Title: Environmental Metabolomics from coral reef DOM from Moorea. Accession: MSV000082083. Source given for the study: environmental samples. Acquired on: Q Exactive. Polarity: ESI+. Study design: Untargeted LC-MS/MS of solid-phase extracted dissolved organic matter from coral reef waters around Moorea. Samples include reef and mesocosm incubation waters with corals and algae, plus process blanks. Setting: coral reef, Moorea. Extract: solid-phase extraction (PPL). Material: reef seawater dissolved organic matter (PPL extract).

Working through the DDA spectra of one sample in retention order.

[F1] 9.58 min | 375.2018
(215.128,999) <C11H19O4+>
(161.081,76) <C7H13O4+>
(143.070,157) <C7H11O3+>
(129.055,91) <C6H9O3+>
(115.075,101) <C6H11O2+>
(111.044,305) <C6H7O2+>
(83.049,39)
Annotation: Composition C18H31O8+; not identified further.

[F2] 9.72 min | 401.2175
(401.216,451) <precursor>
(273.169,87)
(255.158,78)
(201.112,999) <C10H17O4+>
(183.101,131) <C10H15O3+>
(165.091,41) <C10H13O2+>
(147.065,130) <C6H11O4+>
(137.096,43) <C9H13O+>
(129.054,434) <C6H9O3+>
(111.044,870) <C6H7O2+>
(101.060,346) <C5H9O2+>
(83.049,160) <C5H7O+>
Annotation: Composition C20H33O8+; not identified further. Class: Carboxylic acids and derivatives.

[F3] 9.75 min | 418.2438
(401.218,999) <C20H33O8+ loss of NH3>
(273.170,80) <C14H25O5+>
(255.159,64) <C14H23O4+>
(201.112,698) <C10H17O4+>
(183.102,82) <C10H15O3+>
(129.055,173) <C6H9O3+>
(111.044,343) <C6H7O2+>
(101.060,102) <C5H9O2+>
(83.049,47) <C5H7O+>
Annotation: Composition C20H36NO8+; not identified further.

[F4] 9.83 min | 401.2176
(401.219,753) <precursor>
(273.170,115) <C14H25O5+>
(255.159,84) <C14H23O4+>
(201.112,999) <C10H17O4+>
(183.102,120) <C10H15O3+>
(165.091,39)
(147.065,134) <C6H11O4+>
(137.096,35)
(129.055,357) <C6H9O3+>
(111.044,529) <C6H7O2+>
(101.060,209) <C5H9O2+>
(83.049,97) <C5H7O+>
Annotation: Composition C20H33O8+; not identified further.

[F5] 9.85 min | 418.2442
(401.217,999) <C20H33O8+ loss of NH3>
(273.170,85) <C14H25O5+>
(255.159,60) <C14H23O4+>
(201.112,708) <C10H17O4+>
(183.102,85) <C10H15O3+>
(165.091,30)
(147.065,76) <C6H11O4+>
(129.055,207) <C6H9O3+>
(111.044,313) <C6H7O2+>
(101.060,105) <C5H9O2+>
(83.049,48) <C5H7O+>
Annotation: Composition C20H36NO8+; not identified further. Class: Carboxylic acids and derivatives.

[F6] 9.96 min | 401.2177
(401.220,739) <precursor>
(341.199,51)
(273.170,105) <C14H25O5+>
(255.159,79) <C14H23O4+>
(201.112,999) <C10H17O4+>
(183.102,125) <C10H15O3+>
(165.092,45) <C10H13O2+>
(157.013,282) <C6H5O5+>
(147.065,153) <C6H11O4+>
(139.003,96)
(129.055,362) <C6H9O3+>
(111.044,536) <C6H7O2+>
(101.060,204) <C5H9O2+>
(83.049,105) <C5H7O+>
Annotation: Composition C20H33O8+; not identified further.

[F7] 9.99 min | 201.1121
(201.112,443) <precursor>
(169.086,45) <C9H13O3+ loss of CH4O>
(161.081,111) <C7H13O4+ loss of C3H4>
(143.070,179) <C7H11O3+ loss of C3H6O>
(141.091,31)
(129.055,555) <C6H9O3+ loss of C4H8O>
(115.075,464) <C6H11O2+ loss of C4H6O2>
(111.044,999) <C6H7O2+ loss of C4H10O2>
(97.065,131) <C6H9O+>
(95.086,31)
(83.049,224) <C5H7O+>
Annotation: Composition C10H17O4+; not identified further. May be an in-source fragment.

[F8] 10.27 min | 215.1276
(215.128,707) <precursor>
(185.133,118)
(183.138,54)
(173.096,69)
(161.081,262) <C7H13O4+ loss of C4H6>
(145.101,55)
(143.070,335) <C7H11O3+ loss of C4H8O>
(133.101,234) <C10H13+ loss of CH6O4>
(129.055,495) <C6H9O3+ loss of C5H10O>
(115.076,413) <C6H11O2+>
(111.044,999) <C6H7O2+>
(99.081,83) <C6H11O+>
(97.065,118) <C6H9O+>
(83.049,217) <C5H7O+>
Annotation: Composition C11H19O4+; not identified further.

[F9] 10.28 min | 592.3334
(415.233,241) <C21H35O8+>
(215.128,999) <C11H19O4+>
(161.081,42) <C7H13O4+>
(143.070,142) <C7H11O3+>
(129.055,41) <C6H9O3+>
(115.075,59) <C6H11O2+>
(111.044,233) <C6H7O2+>
(83.049,31)
Annotation: Ion C28H50NO12+, likely [M+NH4]+ of C28H46O12; structure open.

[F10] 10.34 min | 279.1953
(279.196,40) <precursor>
(247.169,999) <C16H23O2+ loss of CH4O>
(219.174,57) <C15H23O+ loss of C2H4O2>
(205.122,83) <C13H17O2+ loss of C4H10O>
(201.164,235) <C15H21+ loss of C2H6O3>
(191.107,142) <C12H15O2+ loss of C5H12O>
(163.112,31)
(159.117,204) <C12H15+>
(145.101,214) <C11H13+>
(131.086,40)
(119.086,31)
Annotation: Composition C17H27O3+; not identified further.

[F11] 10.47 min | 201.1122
(201.112,809) <precursor>
(183.102,63) <C10H15O3+ loss of H2O>
(173.133,79)
(159.117,143)
(147.065,393) <C6H11O4+ loss of C4H6>
(145.101,139)
(131.975,65)
(129.055,877) <C6H9O3+ loss of C4H8O>
(115.075,60) <C6H11O2+ loss of C4H6O2>
(111.044,999) <C6H7O2+ loss of C4H10O2>
(109.101,64) <C8H13+ loss of C2H4O4>
(101.060,742) <C5H9O2+>
(83.049,286) <C5H7O+>
(81.070,58) <C6H9+>
Annotation: Composition C10H17O4+; not identified further.

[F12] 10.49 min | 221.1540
(221.154,999) <precursor>
(203.143,121) <C14H19O+ loss of H2O>
(193.159,361) <C13H21O+ loss of CO>
(179.143,82) <C12H19O+ loss of C2H2O>
(165.091,329) <C10H13O2+ loss of C4H8>
(161.133,57) <C12H17+ loss of C2H4O2>
(153.091,258) <C9H13O2+ loss of C5H8>
(147.081,59) <C10H11O+ loss of C4H10O>
(137.096,55) <C9H13O+ loss of C5H8O>
(133.101,54) <C10H13+ loss of C4H8O2>
(119.086,92) <C9H11+>
(109.101,62) <C8H13+>
(107.086,118) <C8H11+>
(95.086,59) <C7H11+>
Annotation: Ion C14H21O2+, likely [M+H]+ of C14H20O2; structure open.

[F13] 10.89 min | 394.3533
(377.326,535) <C21H45O5+ loss of NH3>
(363.311,34)
(195.123,872) <C8H19O5+>
(177.112,141)
(151.097,91) <C6H15O4+>
(133.086,562)
(111.117,30)
(107.070,78) <C4H11O3+>
(99.117,37)
(89.060,999)
(85.101,380) <C6H13+>
Annotation: Ion C21H48NO5+, likely [M+NH4]+ of C21H44O5; structure open.
Structure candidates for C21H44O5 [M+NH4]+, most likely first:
0.13 2-[2-[2-(2-tridecoxyethoxy)ethoxy]ethoxy]ethanol, CCCCCCCCCCCCCOCCOCCOCCOCCO
0.06 2-[2-[2-(2-tridecan-7-yloxyethoxy)ethoxy]ethoxy]ethanol, CCCCCCC(CCCCCC)OCCOCCOCCOCCO
0.04 CCCCCCCCCCCC(C)OCCOCCOCCOCCO (in silico)
0.77 none of these

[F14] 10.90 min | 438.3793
(421.353,335) <C23H49O6+ loss of NH3>
(239.149,475) <C10H23O6+>
(195.123,46) <C8H19O5+>
(177.112,160)
(151.097,59) <C6H15O4+>
(133.086,737)
(111.117,36)
(99.117,32)
(89.060,999)
(85.101,287) <C6H13+>
(83.086,31)
Annotation: Ion C23H52NO6+, likely [M+NH4]+ of C23H48O6; structure open.
Structure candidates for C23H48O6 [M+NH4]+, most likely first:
0.30 2-[2-[2-[2-(2-tridecoxyethoxy)ethoxy]ethoxy]ethoxy]ethanol, CCCCCCCCCCCCCOCCOCCOCCOCCOCCO
0.70 none of these

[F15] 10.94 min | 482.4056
(465.380,147) <C25H53O7+ loss of NH3>
(447.349,31)
(283.175,420) <C12H27O7+>
(239.149,36)
(227.201,57) <C14H27O2+>
(195.123,38)
(177.113,212)
(133.086,646)
(117.055,204) <C5H9O3+>
(89.060,999)
(87.044,31)
(85.101,234) <C6H13+>
Annotation: Ion C25H56NO7+, likely [M+NH4]+ of C25H52O7; structure open.
Structure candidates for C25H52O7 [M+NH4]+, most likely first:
0.30 CCCCCCCCCCCCCOCCOCCOCCOCCOCCOCCO
0.09 CC(C)CCCCCCCCCCOCCOCCOCCOCCOCCOCCO
0.61 none of these

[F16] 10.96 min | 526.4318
(509.406,127) <C27H57O8+ loss of NH3>
(327.202,195) <C14H31O8+>
(283.176,39)
(239.149,37)
(227.201,139) <C14H27O2+>
(221.139,44)
(183.211,48) <C13H27+>
(177.113,211)
(133.086,736)
(99.117,35)
(89.060,999)
(87.044,39)
(85.101,212) <C6H13+>
(83.086,39)
Annotation: Ion C27H60NO8+, likely [M+NH4]+ of C27H56O8; structure open. Class: Organooxygen compounds.
Structure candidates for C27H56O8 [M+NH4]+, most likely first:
0.19 CCCCCCCCCCCCCOCCOCCOCCOCCOCCOCCOCCO
0.10 CCCCCCCCCCCC(C)OCCOCCOCCOCCOCCOCCOCCO (in silico)
0.71 none of these

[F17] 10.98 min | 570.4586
(553.433,48) <C29H61O9+ loss of NH3>
(371.228,194) <C16H35O9+>
(283.175,45) <C12H27O7+>
(227.201,335) <C14H27O2+>
(183.211,30)
(177.112,252) <C8H17O4+>
(133.086,655) <C6H13O3+>
(107.086,35)
(95.086,53) <C7H11+>
(93.070,33)
(89.060,999) <C4H9O2+>
(87.044,48) <C4H7O2+>
(85.101,115) <C6H13+>
(81.070,43) <C6H9+>
Annotation: Ion C29H64NO9+, likely [M+NH4]+ of C29H60O9; structure open.
Structure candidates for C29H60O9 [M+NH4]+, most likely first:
0.30 CCCCCCCCCCCCCOCCOCCOCCOCCOCCOCCOCCOCCO
0.07 CC(C)CCCCCCCCCCOCCOCCOCCOCCOCCOCCOCCOCCO
0.63 none of these

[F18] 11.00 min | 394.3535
(394.348,328)
(377.327,296) <C21H45O5+ loss of NH3>
(195.123,934) <C8H19O5+>
(177.113,131)
(151.097,94) <C6H15O4+>
(133.086,546)
(117.055,53) <C5H9O3+>
(107.070,84) <C4H11O3+>
(99.117,32)
(89.060,999)
(85.101,336) <C6H13+>
Annotation: Ion C21H48NO5+, likely [M+NH4]+ of C21H44O5; structure open. Class: Organooxygen compounds.
Structure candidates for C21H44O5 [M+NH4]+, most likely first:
0.39 2-[2-[2-(2-tridecoxyethoxy)ethoxy]ethoxy]ethanol, CCCCCCCCCCCCCOCCOCCOCCOCCO
0.11 2-[2-[2-[2-(11-methyldodecoxy)ethoxy]ethoxy]ethoxy]ethanol, CC(C)CCCCCCCCCCOCCOCCOCCOCCO
0.03 CCCCCCCCCC(C)CCOCCOCCOCCOCCO (in silico)
0.47 none of these

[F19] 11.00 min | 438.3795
(421.353,207) <C23H49O6+ loss of NH3>
(239.149,640) <C10H23O6+>
(195.123,61) <C8H19O5+>
(183.211,32)
(177.112,145)
(151.097,70) <C6H15O4+>
(133.086,773)
(107.070,33)
(99.117,38)
(89.060,999)
(85.101,265) <C6H13+>
Annotation: Ion C23H52NO6+, likely [M+NH4]+ of C23H48O6; structure open.
Structure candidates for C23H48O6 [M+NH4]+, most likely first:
0.30 2-[2-[2-[2-(2-tridecoxyethoxy)ethoxy]ethoxy]ethoxy]ethanol, CCCCCCCCCCCCCOCCOCCOCCOCCOCCO
0.70 none of these

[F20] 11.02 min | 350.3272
(333.300,58) <C19H41O4+ loss of NH3>
(179.092,77)
(151.097,999) <C6H15O4+>
(133.086,153)
(117.055,378) <C5H9O3+>
(107.071,67) <C4H11O3+>
(89.060,802)
(85.101,255) <C6H13+>
Annotation: Ion C19H44NO4+, likely [M+NH4]+ of C19H40O4; structure open. Class: Organooxygen compounds.
Structure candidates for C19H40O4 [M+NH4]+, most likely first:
0.48 2-[2-(2-tridecoxyethoxy)ethoxy]ethanol, CCCCCCCCCCCCCOCCOCCOCCO
0.52 none of these

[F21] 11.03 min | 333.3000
(301.216,167)
(273.222,113)
(151.097,642) <C6H15O4+>
(147.117,71) <C11H15+>
(133.101,98) <C10H13+>
(133.086,161)
(123.116,62) <C9H15+>
(121.101,133) <C9H13+>
(119.086,74) <C9H11+>
(107.070,79) <C4H11O3+>
(95.086,78) <C7H11+>
(89.060,999)
(85.101,185) <C6H13+>
(81.070,75) <C6H9+>
Annotation: Ion C19H41O4+, likely [M+H]+ of C19H40O4; structure open.
Structure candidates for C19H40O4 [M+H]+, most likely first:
0.51 2-[2-(2-tridecoxyethoxy)ethoxy]ethanol, CCCCCCCCCCCCCOCCOCCOCCO
0.49 none of these

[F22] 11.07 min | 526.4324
(509.407,83)
(447.345,38)
(327.202,288) <C14H31O8+>
(283.175,34)
(269.069,45)
(239.149,50) <C10H23O6+>
(227.201,129) <C14H27O2+>
(221.138,35)
(183.212,33)
(177.112,221)
(133.086,754)
(89.060,999)
(87.044,44) <C4H7O2+>
(85.101,119) <C6H13+>
Annotation: Ion C27H60NO8+, likely [M+NH4]+ of C27H56O8; structure open.
Structure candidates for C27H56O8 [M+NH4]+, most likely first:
0.19 CCCCCCCCCCCCCOCCOCCOCCOCCOCCOCCOCCO
0.10 CCCCCCCCCCCC(C)OCCOCCOCCOCCOCCOCCOCCO (in silico)
0.71 none of these

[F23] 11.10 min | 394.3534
(394.348,190)
(377.327,124) <C21H45O5+ loss of NH3>
(195.123,822) <C8H19O5+>
(177.112,98)
(151.097,97) <C6H15O4+>
(133.086,496)
(117.091,36)
(107.070,81) <C4H11O3+>
(89.060,999)
(85.101,219) <C6H13+>
Annotation: Ion C21H48NO5+, likely [M+NH4]+ of C21H44O5; structure open. Class: Organooxygen compounds.
Structure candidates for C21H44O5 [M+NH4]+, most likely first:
0.13 2-[2-[2-(2-tridecoxyethoxy)ethoxy]ethoxy]ethanol, CCCCCCCCCCCCCOCCOCCOCCOCCO
0.06 2-[2-[2-(2-tridecan-7-yloxyethoxy)ethoxy]ethoxy]ethanol, CCCCCCC(CCCCCC)OCCOCCOCCOCCO
0.04 CCCCCCCCCCCC(C)OCCOCCOCCOCCO (in silico)
0.77 none of these

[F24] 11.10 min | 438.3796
(421.353,224) <C23H49O6+ loss of NH3>
(271.263,39)
(239.149,250) <C10H23O6+>
(195.123,34)
(177.112,116)
(151.097,48) <C6H15O4+>
(133.086,557)
(97.101,35)
(89.060,999)
(85.101,167) <C6H13+>
Annotation: Ion C23H52NO6+, likely [M+NH4]+ of C23H48O6; structure open.
Structure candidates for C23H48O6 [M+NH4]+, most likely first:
0.30 2-[2-[2-[2-(2-tridecoxyethoxy)ethoxy]ethoxy]ethoxy]ethanol, CCCCCCCCCCCCCOCCOCCOCCOCCOCCO
0.70 none of these

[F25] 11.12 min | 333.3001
(301.216,40)
(151.097,306) <C6H15O4+>
(133.086,168)
(107.070,70) <C4H11O3+>
(89.060,999)
(85.101,252) <C6H13+>
Annotation: Composition C19H41O4+; not identified further. Class: Organooxygen compounds.

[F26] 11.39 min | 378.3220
(378.318,227) <precursor>
(346.282,30)
(337.255,74)
(201.113,152) <C10H17O4+>
(185.081,105)
(179.092,278) <C7H15O5+>
(151.097,52) <C6H15O4+>
(129.018,160)
(117.055,999) <C5H9O3+>
(111.044,33)
(107.070,68) <C4H11O3+>
(89.060,133)
(87.044,62) <C4H7O2+>
(85.101,72) <C6H13+>
Annotation: Ion C20H44NO5+, likely [M+NH4]+ of C20H40O5; structure open.
Structure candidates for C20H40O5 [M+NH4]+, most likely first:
0.32 methyl 2-[2-(2-tridecoxyethoxy)ethoxy]acetate, CCCCCCCCCCCCCOCCOCCOCC(=O)OC
0.68 none of these

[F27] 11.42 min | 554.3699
(522.343,999) <C29H48NO7+ loss of CH4O>
(316.175,234) <C15H26NO6+>
(314.160,152) <C15H24NO6+>
(276.232,233) <C18H30NO+>
(207.175,85) <C14H23O+>
(179.179,67) <C13H23+>
(123.080,61) <C8H11O+>
(116.071,42) <C5H10NO2+>
(114.055,65) <C5H8NO2+>
(109.101,75) <C8H13+>
(97.065,139) <C6H9O+>
(95.086,129) <C7H11+>
(89.060,47)
(81.070,50) <C6H9+>
Annotation: Ion C30H52NO8+, likely [M+H]+ of C30H51NO8; structure open.

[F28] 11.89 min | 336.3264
(336.326,364) <precursor>
(319.300,747) <C22H39O+ loss of NH3>
(301.289,459) <C22H37+ loss of H2O + NH3>
(135.117,329) <C10H15+>
(123.117,380) <C9H15+>
(121.101,383) <C9H13+>
(111.117,244) <C8H15+>
(109.101,786) <C8H13+>
(107.086,250) <C8H11+>
(97.101,566) <C7H13+>
(95.086,999) <C7H11+>
(93.070,243) <C7H9+>
(83.086,630) <C6H11+>
(81.070,936) <C6H9+>
Annotation: Composition C22H42NO+; not identified further.

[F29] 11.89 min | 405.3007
(405.299,266) <precursor>
(373.274,898) <C24H37O3+ loss of CH4O>
(289.217,999) <C19H29O2+>
(259.190,641) <C14H27O4+>
(203.144,385) <C14H19O+>
(191.107,539) <C12H15O2+>
(181.159,263) <C12H21O+>
(177.127,319) <C12H17O+>
(173.133,169) <C13H17+>
(163.148,343) <C12H19+>
(107.086,175) <C8H11+>
(95.086,206) <C7H11+>
(85.065,166) <C5H9O+>
(81.070,259) <C6H9+>
Annotation: Composition C25H41O4+; not identified further.

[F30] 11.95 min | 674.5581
(327.253,76) <C19H35O4+>
(309.242,699) <C19H33O3+>
(295.227,999) <C18H31O3+>
(277.216,696) <C18H29O2+>
(217.144,77) <C11H21O4+>
(165.127,98) <C11H17O+>
(141.127,115) <C9H17O+>
(139.112,85) <C9H15O+>
(121.101,101) <C9H13+>
(113.096,101) <C7H13O+>
(109.102,77) <C8H13+>
(99.081,78) <C6H11O+>
(95.086,124) <C7H11+>
(81.070,101) <C6H9+>
Annotation: Ion C38H76NO8+, likely [M+NH4]+ of C38H72O8; structure open.
